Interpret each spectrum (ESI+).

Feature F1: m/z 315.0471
156.103 50
174.991 67
186.126 52
233.026 83
241.195 105
251.102 50
253.049 999 C13H10NaO4+ (loss of CH2O3)
267.123 42
271.058 454 C13H12NaO5+ (loss of CO2)
297.036 132 C14H10NaO6+ (loss of H2O)
315.050 114 C14H12NaO7+ (precursor)
Call: Likely formula C14H12O7 ([M+Na]+, ion C14H12NaO7+). Another ion of the same compound would help confirm this. Estimated probability 0.92. Elutes at 0.5 min.

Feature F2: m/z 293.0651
41.038 96 C3H5+
51.022 56 C4H3+
57.033 57 C3H5O+
67.018 146 C4H3O+
77.040 187 C6H5+
79.054 64 C6H7+
91.055 538 C7H7+
103.055 108 C8H7+
105.034 661 C7H5O+
115.056 682
116.063 131
117.071 999 C9H9+
127.054 322 C10H7+
128.064 76
133.028 75 C8H5O2+
145.065 478 C10H9O+
173.061 263 C11H9O2+
201.056 134 C12H9O3+ (loss of C2H4O4)
Call: Likely formula C14H12O7 ([M+H]+, ion C14H13O7+). Estimated probability 0.97. Elutes at 0.6 min.

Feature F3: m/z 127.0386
41.038 48 C3H5+ (loss of C3H2O3)
43.019 265 C2H3O+ (loss of C4H4O2)
43.055 41 C3H7+ (loss of C3O3)
56.965 32
57.033 20 C3H5O+ (loss of C3H2O2)
68.998 148 C3HO2+ (loss of C3H6O)
69.992 23
71.049 73 C4H7O+ (loss of C2O2)
76.980 40
87.008 47 C3H3O3+ (loss of C3H4)
88.992 22
95.009 71
99.045 110 C5H7O2+ (loss of CO)
109.027 123 C6H5O2+ (loss of H2O)
127.039 999 C6H7O3+ (precursor)
Call: Ion formula C6H7O3+; adduct and structure open. Likely class: Pyrans. Estimated probability 0.99. Elutes at 0.7 min.

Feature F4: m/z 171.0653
53.038 69 C4H5+
61.029 57 C2H5O2+
68.997 440 C3HO2+
69.034 923 C4H5O+
82.983 52
83.047 136 C5H7O+ (loss of C3H4O3)
88.953 108
107.026 70
111.009 111 C5H3O3+ (loss of C3H8O)
111.045 999 C6H7O2+ (loss of C2H4O2)
140.007 54
153.052 151
171.064 601 C8H11O4+ (precursor)
Call: Likely formula C8H10O4 ([M+H]+, ion C8H11O4+). Estimated probability 0.89. Elutes at 0.7 min.
Possible structures for C8H10O4 [M+H]+ (probability): [(1E,3E)-4-acetyloxybuta-1,3-dienyl] acetate, CC(=O)OC=CC=COC(C)=O 0.06 | 4-acetyloxybut-2-ynyl acetate, CC(=O)OCC#CCOC(C)=O 0.05 | (5-methyl-2-methylidene-1,3-dioxol-4-yl)methyl acetate, C=C1OC(C)=C(COC(C)=O)O1 0.04 | (5-methylidene-2-oxooxan-4-yl) acetate, C=C1COC(=O)CC1OC(C)=O 0.04 | not listed 0.81

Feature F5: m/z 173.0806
42.033 69
43.018 204 C2H3O+
43.055 53 C3H7+
46.987 92
55.053 50 C4H7+
55.991 69
56.965 116
57.033 53 C3H5O+
67.054 144 C5H7+
68.981 118
71.049 66 C4H7O+
79.012 66
79.055 96 C6H7+ (loss of C2H6O4)
81.070 387 C6H9+ (loss of C2H4O4)
85.066 999 C5H9O+ (loss of C3H4O3)
95.049 50 C6H7O+ (loss of C2H6O3)
108.977 98
109.063 74 C7H9O+ (loss of CH2O2 + H2O)
Call: Likely formula C8H12O4 ([M+H]+, ion C8H13O4+). Estimated probability 0.93. Elutes at 0.9 min.

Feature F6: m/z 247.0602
41.038 98 C3H5+
43.018 195 C2H3O+
115.055 207 C9H7+
117.070 404 C9H9+
121.064 100
128.062 120
132.057 135
137.024 167 C7H5O3+
145.065 318 C10H9O+
163.076 467 C10H11O2+ (loss of C3O3)
165.019 153 C8H5O4+ (loss of C5H6O)
173.058 328 C11H9O2+ (loss of C2H2O3)
177.054 141 C10H9O3+ (loss of C3H2O2)
191.071 999 C11H11O3+ (loss of C2O2)
201.056 112 C12H9O3+ (loss of CH2O2)
219.065 104 C12H11O4+ (loss of CO)
229.049 188 C13H9O4+ (loss of H2O)
247.061 273 C13H11O5+ (precursor)
Call: Ion formula C13H11O5+; adduct and structure open. Estimated probability 0.96. Elutes at 1.4 min.

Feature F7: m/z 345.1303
41.038 200 C3H5+
43.018 116 C2H3O+
55.018 259 C3H3O+
55.054 629 C4H7+
67.054 999 C5H7+
69.070 145 C5H9+
77.039 121 C6H5+
79.055 553 C6H7+
81.070 658 C6H9+
91.055 352 C7H7+
93.071 299 C7H9+
95.087 551 C7H11+
105.070 300 C8H9+
107.087 223
109.028 115 C6H5O2+
109.066 105 C7H9O+
119.084 101
131.087 297 C10H11+
Call: Likely formula C17H22O6 ([M+Na]+, ion C17H22NaO6+). Another ion of the same compound would help confirm this. Estimated probability 0.85. Elutes at 2.0 min.

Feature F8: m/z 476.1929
185.107 42 C12H13N2+
213.102 999 C13H13N2O+
228.077 132 C12H10N3O2+
440.173 762 C25H22N5O3+ (loss of 2 H2O)
458.181 213 C25H24N5O4+ (loss of H2O)
Call: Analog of Scequinadoline I (CC(C)C1(O)NC(=O)C(CC2(O)c3ccccc3N3C(=O)C(C)(C)NC32)n2c1nc1ccccc1c2=O); mass difference -28.0313, -C2H4. That gives C25H25N5O5 ([M+H]+). The scaffold is a hypothesis. Elutes at 2.5 min.

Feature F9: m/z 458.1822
69.070 196 C5H9+
115.037 89
144.084 87
156.082 58 C11H10N+
168.079 360 C12H10N+
169.084 188
173.076 86
176.030 154
185.107 999 C12H13N2+
213.102 296 C13H13N2O+
240.074 116
397.130 116 C23H17N4O3+ (loss of C2H7NO)
Call: Ion formula C25H24N5O4+; adduct and structure open. Likely class: Diazanaphthalenes. Estimated probability 0.99. Elutes at 2.5 min.

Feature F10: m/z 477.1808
58.066 109 C3H8N+
156.081 63 C11H10N+
157.102 74 C12H13+
167.060 60 C11H7N2+
168.081 237 C12H10N+
182.097 105 C13H12N+
183.093 711 C12H11N2+
185.072 93 C11H9N2O+
185.108 999 C12H13N2+
186.111 495
197.109 183 C13H13N2+
199.122 172 C13H15N2+
213.102 250 C13H13N2O+
215.119 62 C13H15N2O+
225.103 208 C14H13N2O+
229.080 70 C9H13N2O5+
243.114 377
369.168 134
Call: Likely formula C25H24N4O6 ([M+H]+, ion C25H25N4O6+). Estimated probability 0.90. Elutes at 2.5 min.
Possible structures for C25H24N4O6 [M+H]+ (probability): CC(=O)c1nc2ccccc2c(=O)n1C(CC1(O)c2ccccc2N2C(=O)C(C)(C)NC21)C(=O)O 0.17 | not listed 0.83

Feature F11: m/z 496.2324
77.040 464 C6H5+
81.071 330 C6H9+
91.055 278 C7H7+
121.064 659 C8H9O+
123.044 615 C7H7O2+
129.072 393
131.086 421 C10H11+
132.081 329 C9H10N+
150.090 618 C9H12NO+
155.085 584 C12H11+
156.093 717
157.102 723 C12H13+
165.072 294
171.080 746 C12H11O+
171.119 711
184.088 335
199.111 999 C14H15O+
227.107 833 C15H15O2+
Call: Ion formula C28H34NO7+; adduct and structure open. Estimated probability 0.91. Elutes at 2.6 min.

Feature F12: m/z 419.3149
43.054 75 C3H7+
57.070 407 C4H9+
71.086 999 C5H11+
85.101 493 C6H13+
127.147 108 C9H19+
149.023 456 C8H5O3+
167.032 42 C8H7O4+
Call: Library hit: Bis(3,5,5-trimethylhexyl) phthalate; C26H42O4; [M+H]+; CC(CCOC(=O)c1ccccc1C(=O)OCCC(C)CC(C)(C)C)CC(C)(C)C. The spectrum does not separate it from Diisononyl phthalate (CC(C)CCCCCCOC(=O)c1ccccc1C(=O)OCCCCCCC(C)C). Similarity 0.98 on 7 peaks. Elutes at 2.7 min.

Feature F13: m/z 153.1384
41.038 556 C3H5+
42.033 451 C2H4N+
54.034 211 C3H4N+ (loss of C6H13N)
55.054 987 C4H7+ (loss of C5H10N2)
56.050 185 C3H6N+ (loss of C6H11N)
68.050 176 C4H6N+ (loss of C5H11N)
69.058 129
69.070 999 C5H9+ (loss of C4H8N2)
80.050 204 C5H6N+ (loss of C4H11N)
83.060 243 C4H7N2+ (loss of C5H10)
84.068 187
96.080 371 C6H10N+ (loss of C3H7N)
97.075 220 C5H9N2+ (loss of C4H8)
98.084 492
109.076 213 C6H9N2+ (loss of C3H8)
111.091 601 C6H11N2+ (loss of C3H6)
112.099 145
123.091 127 C7H11N2+ (loss of C2H6)
Call: [M+H]+ of C9H16N2. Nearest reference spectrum 1,8-Diazabicyclo[5.4.0]undec-7-ene, C1CCC2=NCCCN2CC1; the fit is partial, so an isomer is as likely. (Azepanes). Elutes at 3.1 min.

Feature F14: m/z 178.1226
58.066 170 C3H8N+
59.074 47
65.040 36 C5H5+
91.055 94 C7H7+ (loss of C4H9NO)
119.049 615 C8H7O+ (loss of C3H9N)
178.123 999 C11H16NO+ (precursor)
Call: Ion formula C11H16NO+; adduct and structure open. Likely class: Benzene and substituted derivatives. Estimated probability 1.00. Elutes at 3.1 min.
Possible structures for C11H16NO [M]+ (probability): (3-formylphenyl)methyl-trimethylazanium, C[N+](C)(C)Cc1cccc(C=O)c1 0.34 | (2-formylphenyl)methyl-trimethylazanium, C[N+](C)(C)Cc1ccccc1C=O 0.27 | trimethyl(phenacyl)azanium, C[N+](C)(C)CC(=O)c1ccccc1 0.16 | (4-formylphenyl)methyl-trimethylazanium, C[N+](C)(C)Cc1ccc(C=O)cc1 0.04 | not listed 0.19

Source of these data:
Sample origin: Penicillium atrosanguineum
MS platform: 6545 Q-TOF LC/MS
Time: 11 days
Extract: diluted in acetonitrile
Medium: CY90
Genotype: wild type
Strain: 34669
Study: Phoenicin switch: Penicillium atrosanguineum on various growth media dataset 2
Tags: Penicillium, phoenicin
